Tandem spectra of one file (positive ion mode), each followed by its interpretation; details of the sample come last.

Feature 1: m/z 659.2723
108.081 5
110.097 4
138.091 9 C8H12NO+
166.087 32 C9H12NO2+
190.050 10 C10H8NO3+
204.066 52 C11H10NO3+
273.123 8 C15H17N2O3+
285.124 30 C16H17N2O3+
287.103 6 C15H15N2O4+
297.123 9 C17H17N2O3+
299.137 7
301.117 6
303.134 36 C16H19N2O4+
305.044 4
323.104 9 C18H15N2O4+
325.118 55 C18H17N2O4+
327.135 4 C18H19N2O4+
343.129 6 C18H19N2O5+
357.146 5 C19H21N2O5+
414.146 8 C24H20N3O4+
415.152 11
418.180 4
430.175 5 C25H24N3O4+
432.154 9 C24H22N3O5+
435.188 4
444.153 7
446.173 5
456.156 17 C26H22N3O5+
462.166 26 C25H24N3O6+
474.167 100 C26H24N3O6+
506.193 13 C27H28N3O7+
581.243 5
585.235 18 C32H33N4O7+ (C3H6O2 lost)
599.247 5
609.232 12 C34H33N4O7+ (CH6O2 lost)
627.245 69 C34H35N4O8+ (CH4O lost)
Annotation: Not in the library, but it fragments like Ep-PxB-6 (C=CC1=C(C)C(=Cc2[nH]c(C3c4[nH]c(Cc5[nH]c(C=O)c(C)c5CCO)c(C)c4C(=O)C3C(=O)OC)c(CCC(=O)O)c2C)NC1=O) offset by +15.9949 = +O. Ion C35H39N4O9+, neutral C35H38N4O9. Probably an extra oxygen (hydroxylated or oxidized form); the site is not known. Treat the relationship as a lead only. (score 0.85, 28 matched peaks). Retention 5.2 min.

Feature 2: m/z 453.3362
95.086 5 C7H11+
107.086 4
119.086 3
121.101 4
123.117 3
133.101 4
135.117 11
137.132 4
147.117 4
149.132 4
159.117 3
161.096 3
175.148 3
185.133 3
189.164 6 C14H21+
191.179 16 C14H23+
199.148 5 C15H19+
201.164 3
203.143 3
203.180 8 C15H23+
217.159 6 C15H21O+
227.143 9 C16H19O+
245.154 27 C16H21O2+
263.164 100 C16H23O3+
417.315 6 C30H41O+ (2 H2O lost)
435.326 13 C30H43O2+ (H2O lost)
453.336 58 C30H45O3+ precursor
Annotation: The ion is C30H45O3+. Retention 5.2 min.

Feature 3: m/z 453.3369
81.070 5 C6H9+
95.086 12 C7H11+
107.086 8 C8H11+
109.101 11 C8H13+
119.086 8 C9H11+
121.101 10
123.117 11 C9H15+
135.117 19
147.117 8 C11H15+
149.095 6 C10H13O+
149.133 13 C11H17+
161.132 8 C12H17+
163.112 6 C11H15O+
163.149 7 C12H19+
171.116 6 C13H15+
175.148 6 C13H19+
177.164 5 C13H21+
185.133 8 C14H17+
189.163 16 C14H21+
191.179 24 C14H23+
201.164 9 C15H21+
203.143 6 C14H19O+
203.179 15 C15H23+
227.143 6 C16H19O+
231.138 28 C15H19O2+
245.153 16 C16H21O2+
263.163 11 C16H23O3+
281.189 12 C20H25O+
299.201 8 C20H27O2+
317.212 6 C20H29O3+
399.303 5 C30H39+ (3 H2O lost)
405.316 12 C29H41O+ (CH4O2 lost)
417.315 29 C30H41O+ (2 H2O lost)
423.327 18 C29H43O2+ (CH2O lost)
435.326 40 C30H43O2+ (H2O lost)
453.336 100 C30H45O3+ precursor
Annotation: The ion is C30H45O3+. Retention 5.3 min.

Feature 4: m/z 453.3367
95.086 4
121.101 3
135.117 7
189.164 7 C14H21+
191.179 18 C14H23+
199.148 4 C15H19+
203.143 4
203.179 8 C15H23+
217.159 6 C15H21O+
227.143 7 C16H19O+
245.154 24 C16H21O2+
263.164 100 C16H23O3+
417.315 7 C30H41O+ (2 H2O lost)
435.326 15 C30H43O2+ (H2O lost)
453.336 80 C30H45O3+ precursor
Annotation: The ion is C30H45O3+. Retention 5.2 min.

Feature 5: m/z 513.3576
95.086 21 C7H11+
107.086 12 C8H11+
109.101 17 C8H13+
121.101 17
123.117 17 C9H15+
133.102 9 C10H13+
135.117 21
137.133 12 C10H17+
149.133 10 C11H17+
175.148 8 C13H19+
189.164 21 C14H21+
191.179 30 C14H23+
199.149 8 C15H19+
201.127 9 C14H17O+
201.163 9 C15H21+
203.179 50 C15H23+
209.132 10 C16H17+
213.128 9 C15H17O+
215.143 11 C15H19O+
217.159 12 C15H21O+
227.142 13
245.153 42 C16H21O2+
263.163 73 C16H23O3+
281.173 9
323.184 10
389.323 9
407.333 10 C29H43O+
417.315 26 C30H41O+ (C2H8O4 lost)
423.324 19 C29H43O2+ (C3H6O3 lost)
435.325 54 C30H43O2+ (C2H6O3 lost)
453.337 100 C30H45O3+ (C2H4O2 lost)
471.350 32
477.333 9
490.576 8
495.347 22 C32H47O4+ (H2O lost)
513.360 55 C32H49O5+ precursor
Annotation: The ion is C32H49O5+. Retention 5.2 min.

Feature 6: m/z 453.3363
81.070 6 C6H9+
95.086 14 C7H11+
107.086 5 C8H11+
109.102 7 C8H13+
119.086 5 C9H11+
121.101 11
123.117 8 C9H15+
133.102 6 C10H13+
135.117 16
137.133 9 C10H17+
147.117 7 C11H15+
159.117 5 C12H15+
163.148 5 C12H19+
175.148 5 C13H19+
177.164 6 C13H21+
185.133 7 C14H17+
187.148 6 C14H19+
189.163 10 C14H21+
191.179 26 C14H23+
199.149 7 C15H19+
201.164 7 C15H21+
203.144 5 C14H19O+
203.181 14 C15H23+
215.142 6 C15H19O+
217.159 8 C15H21O+
217.195 5 C16H25+
227.143 11 C16H19O+
231.137 8 C15H19O2+
245.154 30 C16H21O2+
263.164 100 C16H23O3+
263.191 6
281.190 8 C20H25O+
361.253 5
417.318 14 C30H41O+ (2 H2O lost)
435.326 33 C30H43O2+ (H2O lost)
453.336 92 C30H45O3+ precursor
Annotation: The ion is C30H45O3+. Retention 5.2 min.

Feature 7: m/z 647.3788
95.086 3
121.101 3
159.117 3
161.095 4
185.132 4
189.164 6 C14H21+
191.179 14 C14H23+
199.148 5 C15H19+
203.180 5 C15H23+
215.144 4
217.159 6 C15H21O+
227.143 10 C16H19O+
245.154 33 C16H21O2+
263.164 100 C16H23O3+
417.315 5 C30H41O+
435.326 12 C30H43O2+
453.336 22 C30H45O3+
471.347 10 C30H47O4+
647.383 8 C36H55O10+ precursor
Annotation: The ion is C36H55O10+. Retention 5.2 min.

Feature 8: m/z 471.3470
95.086 5 C7H11+
107.086 4
109.102 4 C8H13+
119.086 4
121.101 5
123.117 4 C9H15+
135.117 4
147.117 3
159.117 3
173.096 3
187.112 4
189.164 5 C14H21+
191.180 9 C14H23+
199.148 6 C15H19+
203.143 4
203.180 6 C15H23+
207.175 4
215.144 4
217.159 7 C15H21O+
217.195 3
227.144 8 C16H19O+
231.137 3
245.154 40 C16H21O2+
263.164 100 C16H23O3+
405.316 3
407.331 8 C29H43O+ (CH2O2 + H2O lost)
417.316 5 C30H41O+ (3 H2O lost)
423.326 6 C29H43O2+ (CH4O2 lost)
425.340 5 C29H45O2+ (CH2O2 lost)
435.325 18 C30H43O2+ (2 H2O lost)
441.336 4 C29H45O3+ (CH2O lost)
453.337 22 C30H45O3+ (H2O lost)
471.347 75 C30H47O4+ precursor
Annotation: The ion is C30H47O4+. Retention 5.2 min.

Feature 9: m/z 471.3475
95.086 10 C7H11+
107.086 7 C8H11+
109.101 10 C8H13+
119.086 6 C9H11+
121.101 9
123.117 8 C9H15+
133.101 8 C10H13+
135.117 12
147.117 6 C11H15+
149.096 10 C10H13O+
149.133 6 C11H17+
161.133 6 C12H17+
163.148 7 C12H19+
171.117 7 C13H15+
185.132 7 C14H17+
187.148 5 C14H19+
189.164 10 C14H21+
191.179 18 C14H23+
201.164 8 C15H21+
203.179 14 C15H23+
207.175 5 C14H23O+
219.138 6 C14H19O2+
227.144 6 C16H19O+
231.137 10 C15H19O2+
245.153 14 C16H21O2+
263.165 7 C16H23O3+
299.200 6 C20H27O2+
313.216 8 C21H29O2+
393.316 8 C28H41O+ (C2H6O3 lost)
405.312 11
417.314 12 C30H41O+ (3 H2O lost)
423.326 74 C29H43O2+ (CH4O2 lost)
435.325 46 C30H43O2+ (2 H2O lost)
441.336 100 C29H45O3+ (CH2O lost)
453.336 72 C30H45O3+ (H2O lost)
471.347 76 C30H47O4+ precursor
Annotation: The ion is C30H47O4+. Retention 5.3 min.

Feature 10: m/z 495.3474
81.070 13 C6H9+
95.086 28 C7H11+
107.086 17 C8H11+
119.086 12 C9H11+
121.101 26
123.117 18 C9H15+
133.101 13 C10H13+
135.117 27
137.133 19 C10H17+
147.117 12 C11H15+
149.133 24 C11H17+
163.148 18 C12H19+
171.117 12 C13H15+
175.148 19 C13H19+
177.164 19 C13H21+
187.148 13 C14H19+
189.164 28 C14H21+
191.179 20 C14H23+
199.148 12 C15H19+
203.179 12 C15H23+
237.164 15 C18H21+
245.154 58 C16H21O2+
263.179 15 C20H23+
269.192 13
269.223 12
279.175 24 C20H23O+
281.190 42 C20H25O+
299.201 12 C20H27O2+
319.241 13 C24H31+
359.221 18 C22H31O4+
399.303 30
405.315 22 C29H41O+ (C3H6O3 lost)
417.315 100 C30H41O+ (C2H6O3 lost)
435.326 54 C30H43O2+ (C2H4O2 lost)
477.335 15 C32H45O3+ (H2O lost)
495.347 52 C32H47O4+ precursor
Annotation: The ion is C32H47O4+. Retention 5.2 min.

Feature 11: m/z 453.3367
81.070 10 C6H9+
95.086 22 C7H11+
107.086 14 C8H11+
109.102 17 C8H13+
119.086 12 C9H11+
121.101 15
123.117 15 C9H15+
133.101 9 C10H13+
135.117 24
137.132 14 C10H17+
147.117 9 C11H15+
149.132 12 C11H17+
159.117 8 C12H15+
161.133 9 C12H17+
175.148 7 C13H19+
177.164 13 C13H21+
185.132 7 C14H17+
187.148 8 C14H19+
189.163 14 C14H21+
191.180 41 C14H23+
199.148 7 C15H19+
201.163 13 C15H21+
203.143 7 C14H19O+
203.179 33 C15H23+
215.143 11 C15H19O+
217.194 11 C16H25+
231.138 13 C15H19O2+
245.154 36 C16H21O2+
263.163 31 C16H23O3+
281.190 8 C20H25O+
299.201 7 C20H27O2+
405.316 10 C29H41O+ (CH4O2 lost)
407.331 8 C29H43O+ (CH2O2 lost)
417.315 26 C30H41O+ (2 H2O lost)
435.325 69 C30H43O2+ (H2O lost)
453.336 100 C30H45O3+ precursor
Annotation: The ion is C30H45O3+. Retention 5.2 min.

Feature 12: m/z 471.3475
95.086 4
109.101 4
121.101 3
135.117 4
173.096 3
189.164 5 C14H21+
191.180 10 C14H23+
199.148 4 C15H19+
203.143 3
203.179 4
215.143 3
217.159 7 C15H21O+
227.143 10 C16H19O+
245.154 36 C16H21O2+
263.164 100 C16H23O3+
407.331 5 C29H43O+ (CH2O2 + H2O lost)
417.315 4
425.342 3
435.326 13 C30H43O2+ (2 H2O lost)
453.336 17 C30H45O3+ (H2O lost)
471.347 67 C30H47O4+ precursor
Annotation: The ion is C30H47O4+. Class: Prenol lipids. Retention 5.2 min.

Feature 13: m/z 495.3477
81.070 14 C6H9+
95.086 32 C7H11+
107.086 17 C8H11+
121.101 30
123.117 17 C9H15+
133.101 15 C10H13+
135.117 21
137.132 20 C10H17+
147.117 14 C11H15+
149.133 20 C11H17+
159.117 17 C12H15+
161.132 14 C12H17+
163.148 18 C12H19+
175.148 27 C13H19+
177.163 20 C13H21+
183.117 16 C14H15+
185.132 16 C14H17+
189.164 29 C14H21+
199.148 20 C15H19+
223.148 14 C17H19+
237.164 14 C18H21+
243.174 15 C17H23O+
245.154 53 C16H21O2+
263.180 20 C20H23+
269.226 15 C20H29+
279.174 29 C20H23O+
281.191 43 C20H25O+
319.242 17 C24H31+
359.222 19 C22H31O4+
387.305 13 C29H39+
399.306 21 C30H39+ (C2H8O4 lost)
405.316 26 C29H41O+ (C3H6O3 lost)
417.315 100 C30H41O+ (C2H6O3 lost)
435.326 52 C30H43O2+ (C2H4O2 lost)
477.334 14
495.350 51 C32H47O4+ precursor
Annotation: The ion is C32H47O4+. Retention 5.2 min.

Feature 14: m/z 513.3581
81.070 16 C6H9+
95.086 44 C7H11+
107.086 15 C8H11+
109.102 25 C8H13+
119.086 23 C9H11+
121.101 23
123.117 25 C9H15+
133.101 23 C10H13+
135.117 29
137.132 23 C10H17+
147.117 15 C11H15+
149.132 19 C11H17+
159.117 17 C12H15+
163.148 14 C12H19+
175.148 14 C13H19+
185.132 14 C14H17+
189.164 20 C14H21+
191.180 52 C14H23+
201.164 16 C15H21+
203.179 72 C15H23+
215.143 19 C15H19O+
217.195 15 C16H25+
227.143 23 C16H19O+
245.153 72 C16H21O2+
263.162 24
281.190 15 C20H25O+
323.185 23 C18H27O5+
389.321 18 C29H41+
405.315 34 C29H41O+
407.329 31 C29H43O+
417.315 51 C30H41O+ (C2H8O4 lost)
423.325 67 C29H43O2+ (C3H6O3 lost)
435.325 100 C30H43O2+ (C2H6O3 lost)
453.336 73 C30H45O3+ (C2H4O2 lost)
495.348 25 C32H47O4+ (H2O lost)
513.358 53 C32H49O5+ precursor
Annotation: The ion is C32H49O5+. Retention 5.2 min.

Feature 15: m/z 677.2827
79.976 3
138.092 9 C8H12NO+
166.087 29 C9H12NO2+
190.049 8
204.066 41 C11H10NO3+
273.123 8 C15H17N2O3+
285.123 43 C16H17N2O3+
287.099 6 C10H15N4O6+
297.124 10 C17H17N2O3+
301.118 7 C16H17N2O4+
303.134 35 C16H19N2O4+
325.118 56 C18H17N2O4+
327.134 10 C18H19N2O4+
343.129 7 C18H19N2O5+
357.011 4
357.145 15 C19H21N2O5+
415.152 9 C21H23N2O7+
430.175 4 C25H24N3O4+
432.155 5 C24H22N3O5+
444.153 7
446.173 4
456.155 14 C26H22N3O5+
462.167 35 C25H24N3O6+
474.166 100 C26H24N3O6+
506.192 8 C27H28N3O7+
581.235 6
585.235 15 C32H33N4O7+ (C3H8O3 lost)
599.254 7 C33H35N4O7+ (C2H6O3 lost)
609.235 13 C34H33N4O7+ (CH8O3 lost)
627.245 96 C34H35N4O8+ (CH6O2 lost)
Annotation: Likely formula C35H40N4O10 ([M+H]+, ion C35H41N4O10+). Class: Tetrapyrroles and derivatives. Retention 5.2 min.
Ranked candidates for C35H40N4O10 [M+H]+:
  11% Ep-PxB-3, COC(=O)C1C(=O)c2c([nH]c(Cc3[nH]c(C=O)c(C)c3CCO)c2C)C1c1[nH]c(C=C2NC(=O)C(C(O)CO)=C2C)c(C)c1CCC(=O)O (in silico)
  89% something else

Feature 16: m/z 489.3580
95.086 6 C7H11+
107.086 3
109.101 6 C8H13+
119.086 5 C9H11+
121.101 6
123.117 6 C9H15+
133.101 4 C10H13+
135.117 9
147.117 4
149.096 11 C10H13O+
149.132 4 C11H17+
157.101 4 C12H13+
163.148 4 C12H19+
171.117 4
185.133 6 C14H17+
187.148 3
189.165 6 C14H21+
191.180 12 C14H23+
201.164 5 C15H21+
203.180 6 C15H23+
207.174 3
219.138 4 C14H19O2+
231.138 13 C15H19O2+
233.154 4 C15H21O2+
245.154 6 C16H21O2+
249.149 4 C15H21O3+
313.218 6 C21H29O2+
393.316 5 C28H41O+ (C2H8O4 lost)
417.314 7 C30H41O+ (H8O4 lost)
423.326 100 C29H43O2+ (CH6O3 lost)
435.326 29 C30H43O2+ (3 H2O lost)
441.336 92 C29H45O3+ (CH4O2 lost)
453.337 49 C30H45O3+ (2 H2O lost)
469.210 5
471.347 36 C30H47O4+ (H2O lost)
489.357 5 C30H49O5+ precursor
Annotation: The ion is C30H49O5+. Class: Prenol lipids. Retention 5.3 min.

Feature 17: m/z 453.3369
82.933 8
95.086 15 C7H11+
107.086 7 C8H11+
109.102 12 C8H13+
121.101 16
123.117 10 C9H15+
135.117 18
137.132 7 C10H17+
149.096 9 C10H13O+
149.133 14 C11H17+
159.117 7 C12H15+
161.133 8 C12H17+
163.148 13 C12H19+
173.132 7 C13H17+
175.148 12 C13H19+
185.133 7 C14H17+
189.128 8 C13H17O+
189.163 14 C14H21+
191.180 29 C14H23+
199.151 7
203.179 11 C15H23+
217.158 7 C15H21O+
227.142 10 C16H19O+
231.139 14 C15H19O2+
245.153 24 C16H21O2+
263.163 32
281.190 13 C20H25O+
299.201 9 C20H27O2+
334.814 19
334.851 11
349.255 7
405.317 13 C29H41O+ (CH4O2 lost)
417.317 15 C30H41O+ (2 H2O lost)
423.321 8
435.326 49 C30H43O2+ (H2O lost)
453.336 100 C30H45O3+ precursor
Annotation: The ion is C30H45O3+. Retention 5.2 min.

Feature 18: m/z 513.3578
81.071 8 C6H9+
95.086 19 C7H11+
107.086 11 C8H11+
109.102 13 C8H13+
119.086 14 C9H11+
121.101 15
123.117 13 C9H15+
133.101 9 C10H13+
135.117 22
137.132 20 C10H17+
147.117 10 C11H15+
149.133 10 C11H17+
161.132 8 C12H17+
175.148 7 C13H19+
177.164 9 C13H21+
189.164 17 C14H21+
191.179 36 C14H23+
199.148 10 C15H19+
201.163 11 C15H21+
203.180 48 C15H23+
217.159 8 C15H21O+
227.143 13 C16H19O+
231.137 10 C15H19O2+
245.154 47 C16H21O2+
263.164 79 C16H23O3+
281.172 21
299.200 7 C20H27O2+
323.186 16 C18H27O5+
407.329 10
417.315 21 C30H41O+ (C2H8O4 lost)
435.326 60 C30H43O2+ (C2H6O3 lost)
453.336 100 C30H45O3+ (C2H4O2 lost)
471.348 31 C30H47O4+ (C2H2O lost)
477.335 8 C32H45O3+ (2 H2O lost)
495.346 23 C32H47O4+ (H2O lost)
513.358 60 C32H49O5+ precursor
Annotation: The ion is C32H49O5+. Retention 5.2 min.

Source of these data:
Source: Eryngium yuccifolium
Instrument: Orbitrap Fusion
Study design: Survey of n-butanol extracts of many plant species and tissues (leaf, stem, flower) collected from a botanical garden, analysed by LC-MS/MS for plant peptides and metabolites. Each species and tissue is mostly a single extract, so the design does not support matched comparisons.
Setting: botanical garden, adult live plants
Material: stem
Data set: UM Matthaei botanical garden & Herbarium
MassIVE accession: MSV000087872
